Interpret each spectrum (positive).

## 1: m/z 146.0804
strong (>30%): 56.050 [C3H6N+ (loss of C3H6O3)] 82.065 [C5H8N+ (loss of CH2O2 + H2O)] 100.076 [C5H10NO+ (loss of CH2O2)]
medium (5-30%): 42.034 44.050 [C2H6N+] 45.034 [C2H5O+] 58.066 [C3H8N+ (loss of C3H4O3)] 59.069 59.930 60.045 74.061 [C3H8NO+ (loss of C3H4O2)] 84.042 84.958 91.053
Annotation: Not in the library, but it fragments like Bicine (O=C(O)CN(CCO)CCO) offset by -18.0106 = -H2O. 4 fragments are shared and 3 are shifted. That gives C6H12NO3+. The formula is firmer than the structure. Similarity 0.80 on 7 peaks. Observed at 0.8 min.

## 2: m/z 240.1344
strong (>30%): 82.065 [C5H8N+] 83.060 [C4H7N2+] 95.059 110.071 [C5H8N3+] 156.034 194.128 [C10H16N3O+ (loss of CH2O2)] 240.134 [precursor]
medium (5-30%): 43.017 [C2H3O+] 110.109 176.008 179.118 [C10H15N2O+ (loss of CH3NO2)]
weak (<5%): 122.022 193.158 195.130
Annotation: C11H18N3O3+; most likely C11H17N3O3 as [M+H]+. No structure assigned. Class: Carboxylic acids and derivatives. (p = 0.98). Observed at 1.0 min.
Chance of each structure for C11H17N3O3 [M+H]+: 30% CCC(C)C(=O)NC(Cc1cnc[nH]1)C(=O)O; 11% CC(C)CC(=O)NC(Cc1cnc[nH]1)C(=O)O; 9% CC(=O)CC(C)NC(Cc1cnc[nH]1)C(=O)O; 7% His-C5:0, CCCCC(=O)NC(Cc1ncc[nH]1)C(=O)O; 43% other

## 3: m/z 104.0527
strong (>30%): 61.010 [C2H5S+ (loss of C2H5N)] 62.982
medium (5-30%): 43.984 45.033 55.935 56.050 [C3H6N+ (loss of CH4S)] 60.080 [C3H10N+ (loss of CS)] 71.952 75.974
weak (<5%): 45.058 52.026 78.040 104.055
Annotation: Composition C4H10NS+; not identified further. Possibly formed in the source. (p = 0.92). Observed at 1.9 min.

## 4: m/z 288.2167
strong (>30%): 85.028 [C4H5O2+]
medium (5-30%): 57.070 [C4H9+] 70.065 [C4H8N+] 86.097 [C5H12N+] 116.069 172.862 175.116 288.216 [precursor]
weak (<5%): 60.081 109.026 146.027 165.874 169.873 170.865 198.188 202.872 225.168 229.138 274.027
Annotation: Composition C15H30NO4+; not identified further. Class: Fatty Acyls. (p = 1.00). Observed at 6.7 min.

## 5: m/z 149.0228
strong (>30%): 65.039 [C5H5+ (loss of C3O3)] 91.054 93.034 [C6H5O+ (loss of C2O2)] 121.029 [C7H5O2+ (loss of CO)] 149.023 [precursor]
medium (5-30%): 41.039 43.018 45.034 55.018 59.930 71.953 77.038 [C6H5+ (loss of C2O3)] 81.069 88.955 89.934 92.905 98.962 106.042 106.065 107.084 116.060 119.067
weak (<5%): 55.053 56.940 62.935 92.926 95.085 105.070
Annotation: Composition C8H5O3+; not identified further. (p = 0.99). Observed at 9.2 min.

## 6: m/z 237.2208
strong (>30%): 55.055 [C4H7+] 62.982 67.055 [C5H7+] 69.034 [C4H5O+] 93.070 [C7H9+] 95.086 [C7H11+] 97.101 [C7H13+] 99.081 [C6H11O+] 107.087 121.099 123.080 [C8H11O+] 135.114 162.882 177.128 187.929 189.011
medium (5-30%): 41.039 [C3H5+] 43.018 [C2H3O+] 43.056 57.071 69.070 [C5H9+] 71.086 [C5H11+] 81.071 [C6H9+] 85.066 [C5H9O+] 111.118 121.064 124.117 132.087 149.096 151.075 151.145 157.911 177.025 181.087 181.124 207.067
Annotation: Composition C16H29O+; not identified further. (p = 0.98). Observed at 10.7 min.

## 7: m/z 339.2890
strong (>30%): 67.055 [C5H7+] 69.070 [C5H9+] 83.086 [C6H11+] 339.287 [precursor]
medium (5-30%): 43.055 [C3H7+] 57.070 [C4H9+] 81.071 [C6H9+] 93.068 95.085 [C7H11+] 97.063 107.087 111.083 121.098 123.119 125.096 [C8H13O+] 135.114 137.134 147.901 149.133 [C11H17+] 156.981 165.159 224.929 227.173 238.145 241.052 289.177 295.098 303.235
weak (<5%): 97.098 109.100 111.111 151.145 202.129 229.097 265.192 283.163
Annotation: Composition C21H39O3+; not identified further. (p = 1.00). Observed at 11.4 min.

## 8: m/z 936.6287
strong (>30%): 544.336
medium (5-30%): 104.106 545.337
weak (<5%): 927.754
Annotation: No confident match or formula. Observed at 11.5 min.

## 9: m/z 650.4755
strong (>30%): 184.072 [C5H15NO4P+] 615.500 650.477 [precursor]
medium (5-30%): 81.069 [C6H9+] 90.975 109.102 [C8H13+] 124.999 [C2H6O4P+] 159.078 173.133 [C13H17+] 175.150 213.114 243.209 [C18H27+] 261.223 279.233 [C18H31O2+] 335.258 [C21H35O3+] 337.276 369.147 436.303 446.885 467.386 496.337 [C24H51NO7P+] 514.123 523.415 589.404 597.481 598.481 602.222 604.296 618.213 619.285 619.401
weak (<5%): 104.105 351.249 507.365 618.424 621.436
Annotation: Fragments are those of a phosphatidylcholine. Mass fits PC 26:0, C34H68NO8P, as [M+H]+. Only the total of carbons and double bonds is known. Observed at 12.6 min.

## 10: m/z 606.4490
strong (>30%): 104.106 [C5H14NO+] 184.074 [C5H15NO4P+] 606.451 [precursor]
medium (5-30%): 60.080 [C3H10N+] 105.109 181.026 [C5H10O5P+] 205.157 [C14H21O+] 238.049 309.116 328.146 588.434 [C32H63NO6P+ (loss of H2O)]
weak (<5%): 46.064 [C2H8N+] 130.155 199.038 212.117 219.205 273.165 [C21H21+] 351.219 366.783 400.897 441.373 [C30H49O2+] 518.321 533.359 [C28H54O7P+ (loss of C4H11N)] 544.417 556.215 570.499 572.465 574.446 584.351 588.491
Annotation: lysophosphatidylcholine; LPC 24:1; C32H64NO7P; [M+H]+. Double-bond position and branching are not determined. Observed at 12.7 min.

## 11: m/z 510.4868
strong (>30%): 236.237 [C16H30N+] 264.268 [C18H34N+]
medium (5-30%): 60.081 104.107 137.133 [C10H17+] 139.141 163.148 [C12H19+] 195.173 [C13H23O+] 219.208 224.242 237.239 238.904 273.239 282.279 [C18H36NO+] 286.926 344.856 374.872 413.844 433.354 474.459 482.435 492.471
weak (<5%): 100.112 151.150 178.051 184.182 190.130 217.119 238.773 306.880 393.203 442.304 464.748 493.411
Annotation: Lipid: Cer 32:1;O2 (C32H63NO3, [M+H]+). Observed at 13.0 min.

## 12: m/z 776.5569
strong (>30%): 184.073 [C5H15NO4P+]
Annotation: Composition C45H79NO7P+; not identified further. Class: Glycerophospholipids. (p = 0.97). Observed at 13.4 min.

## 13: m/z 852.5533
strong (>30%): 184.074 542.781 770.449 806.566 818.544 818.575 830.563 852.562 [precursor]
medium (5-30%): 86.093 187.078 324.994 360.971 411.034 526.318 544.277 556.795 575.500 [C37H67O4+] 590.259 617.271 696.226 738.482 [C44H69NO6P+] 747.497 763.207 772.498 780.552 781.570 789.541 790.534 807.515 [C48H74NO7P+•] 807.560 808.553
weak (<5%): 478.334 504.331 788.520 [C45H75NO8P+ (loss of C5H4)]
Annotation: Fragments are those of a phosphatidylcholine. Mass fits PC 42:11, C50H78NO8P, as [M+H]+. Sum composition; the individual chains are not resolved. Observed at 14.0 min.

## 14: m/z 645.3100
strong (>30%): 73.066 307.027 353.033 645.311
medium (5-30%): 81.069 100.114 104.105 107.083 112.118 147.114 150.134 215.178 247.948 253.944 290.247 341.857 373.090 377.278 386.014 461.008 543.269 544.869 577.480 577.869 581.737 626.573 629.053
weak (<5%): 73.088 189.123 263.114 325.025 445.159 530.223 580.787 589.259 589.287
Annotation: No confident match or formula. Observed at 14.8 min.

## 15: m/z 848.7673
strong (>30%): 86.097 [C5H12N+] 184.072 [C9H12O4+•] 551.498 575.499 [C37H67O4+] 780.553 781.615 848.767 [precursor]
medium (5-30%): 74.095 146.983 185.075 186.219 226.952 263.240 272.897 313.269 489.355 549.483 [C35H65O4+] 550.479 [C34H64NO4+] 576.507 [C37H68O4+•] 577.517 [C37H69O4+] 602.527 [C39H70O4+•] 603.532 [C39H71O4+] 665.550 683.475 713.921 722.552 781.549 789.603 795.612 810.595 811.603 825.577 826.086 834.583 836.600 841.505
Annotation: Level 4: C53H102NO6+. Observed at 15.2 min.

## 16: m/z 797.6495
strong (>30%): 184.073 [C5H15NO4P+] 797.653 [precursor]
medium (5-30%): 86.097 [C5H12N+] 262.223 738.568
weak (<5%): 43.040 109.102 185.078 226.948 501.351 517.424 521.439 543.432 570.444 573.488 583.870 585.740 613.563 614.581 680.016 729.434 734.406 770.601 781.428 781.604
Annotation: The ion is best explained as C46H90N2O6P+. Observed at 15.8 min.

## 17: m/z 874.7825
strong (>30%): 46.065 575.501 [C37H67O4+] 603.531 [C39H71O4+]
medium (5-30%): 45.046 74.094 86.098 135.115 184.069 226.951 282.255 370.200 524.473 532.404 571.432 576.503 601.517 [C39H69O4+] 604.533 [C38H70NO4+] 781.459 806.555 807.391 807.575 811.585 828.183 840.626 850.690 857.398 859.612 874.779 [precursor]
weak (<5%): 563.498 584.844 598.756 623.502 626.823 747.482 807.623 823.648
Annotation: Composition C55H104NO6+; not identified further. Class: Glycerolipids. (p = 0.95). Observed at 16.9 min.

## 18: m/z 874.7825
strong (>30%): 46.065 575.500 [C37H67O4+] 603.529 874.786 [precursor]
medium (5-30%): 71.086 [C5H11+] 86.095 189.091 [C12H13O2+] 258.275 259.204 [C18H27O+] 261.218 263.229 336.919 339.285 571.459 576.509 [C37H68O4+•] 577.515 [C37H69O4+] 579.793 589.519 [C38H69O4+] 597.467 601.518 [C39H69O4+] 604.538 701.540 715.830 734.226 806.560 807.743 [C51H99O6+ (loss of C4H5N)] 815.589
weak (<5%): 75.094 121.098 301.213 313.266 430.912 457.030 602.858 738.841 868.811
Annotation: Composition C55H104NO6+; not identified further. Class: Glycerolipids. (p = 0.97). Observed at 17.4 min.

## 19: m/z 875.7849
strong (>30%): 576.503 578.521 601.517 602.522 875.777 [precursor]
medium (5-30%): 46.066 [C2H8N+] 74.096 [C4H12N+] 86.105 247.242 [C18H31+] 263.235 [C18H31O+] 548.470 [C34H62NO4+] 575.500 577.518 579.515 595.466 [C34H63N2O6+] 603.532 604.540 807.573 808.585 816.594 858.754 [C54H100NO6+ (loss of NH3)]
weak (<5%): 91.053 95.085 [C7H11+] 113.096 123.111 137.095 237.184 [C15H25O2+] 266.254 359.256 405.292 480.407 547.466 549.478 593.456 597.485 684.792
Annotation: C54H103N2O6+ fits the precursor and fragments; [M+NH4]+ of C54H99NO6. Structure not assigned. Observed at 18.1 min.

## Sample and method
Species: Homo sapiens
MS platform: 6545 Q-TOF LC/MS
Method: reversed-phase LC
Dose: 5 uL injection
Project: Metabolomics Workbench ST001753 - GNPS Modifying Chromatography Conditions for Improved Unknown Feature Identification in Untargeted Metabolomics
Tags: GNPS
